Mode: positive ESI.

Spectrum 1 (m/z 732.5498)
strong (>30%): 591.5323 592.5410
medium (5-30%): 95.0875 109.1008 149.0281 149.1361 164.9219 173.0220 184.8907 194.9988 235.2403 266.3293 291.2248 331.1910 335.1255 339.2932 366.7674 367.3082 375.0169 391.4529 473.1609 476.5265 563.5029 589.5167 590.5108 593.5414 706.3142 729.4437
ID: Fragments are those of a phosphatidylethanolamine. Mass fits PE 35:1, C40H78NO8P, as [M+H]+. Only the total of carbons and double bonds is known. Retention 2.5 min.
Peak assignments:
  592.5410 = C34H75NO4P+
  591.5323 = C38H71O4+
  563.5029 = C36H67O4+
  235.2403 = C17H31+
  109.1008 = C8H13+
  95.0875 = C7H11+

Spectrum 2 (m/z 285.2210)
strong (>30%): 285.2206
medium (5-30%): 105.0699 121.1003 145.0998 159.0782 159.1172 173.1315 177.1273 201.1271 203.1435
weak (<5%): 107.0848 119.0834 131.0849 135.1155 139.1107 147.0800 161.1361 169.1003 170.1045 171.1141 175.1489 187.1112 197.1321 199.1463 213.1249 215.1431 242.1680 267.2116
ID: The ion is C20H29O+. Retention 2.8 min.
Ranked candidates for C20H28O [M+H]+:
  3,4-didehydro retinol, CC(C=CC1=C(C)C=CCC1(C)C)=CC=CC(C)=CCO 0.12
  none of these 0.88
Peak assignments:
  285.2206 = C20H29O+ precursor
  267.2116 = C20H27+ (loss of H2O)
  215.1431 = C15H19O+ (loss of C5H10)
  203.1435 = C14H19O+ (loss of C6H10)
  201.1271 = C14H17O+ (loss of C6H12)
  199.1463 = C15H19+ (loss of C5H10O)
  197.1321 = C15H17+ (loss of C5H12O)
  187.1112 = C13H15O+ (loss of C7H14)
  177.1273 = C12H17O+
  175.1489 = C13H19+
  173.1315 = C13H17+
  169.1003 = C13H13+
  159.1172 = C12H15+
  147.0800 = C10H11O+
  145.0998 = C11H13+
  139.1107 = C9H15O+
  135.1155 = C10H15+
  131.0849 = C10H11+
  121.1003 = C9H13+
  107.0848 = C8H11+
  105.0699 = C8H9+

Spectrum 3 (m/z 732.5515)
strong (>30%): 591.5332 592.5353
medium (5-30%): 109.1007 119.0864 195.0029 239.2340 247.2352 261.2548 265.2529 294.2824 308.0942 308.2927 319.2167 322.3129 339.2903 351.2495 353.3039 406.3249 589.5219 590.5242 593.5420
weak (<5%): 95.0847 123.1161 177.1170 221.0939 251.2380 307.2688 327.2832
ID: phosphatidylethanolamine; PE 35:1; C40H78NO8P; [M+H]+. Retention 2.9 min.
Peak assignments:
  591.5332 = C38H71O4+
  590.5242 = C34H73NO4P+
  589.5219 = C38H69O4+
  353.3039 = C22H41O3+
  351.2495 = C21H35O4+
  339.2903 = C21H39O3+
  322.3129 = C21H40NO+
  308.2927 = C20H38NO+
  294.2824 = C19H36NO+
  265.2529 = C18H33O+
  261.2548 = C19H33+
  251.2380 = C17H31O+
  123.1161 = C9H15+
  119.0864 = C9H11+
  109.1007 = C8H13+
  95.0847 = C7H11+

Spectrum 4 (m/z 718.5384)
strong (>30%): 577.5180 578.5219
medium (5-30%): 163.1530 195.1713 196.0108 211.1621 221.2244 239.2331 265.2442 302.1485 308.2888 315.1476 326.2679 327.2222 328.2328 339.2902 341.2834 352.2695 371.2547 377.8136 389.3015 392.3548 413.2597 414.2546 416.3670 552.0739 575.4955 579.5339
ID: Lipid: PE 34:1 (C39H76NO8P, [M+H]+). Retention 7.0 min.
Peak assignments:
  579.5339 = C37H71O4+
  578.5219 = C33H73NO4P+
  577.5180 = C37H69O4+
  392.3548 = C25H46NO2+
  341.2834 = C24H37O+
  339.2902 = C21H39O3+
  326.2679 = C19H36NO3+
  221.2244 = C16H29+

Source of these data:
Mass spectrometer: maXis
Study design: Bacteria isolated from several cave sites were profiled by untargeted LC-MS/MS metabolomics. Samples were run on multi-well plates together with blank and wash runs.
Run type: blank
Title: Cave Bacteria Metabolic Profiling
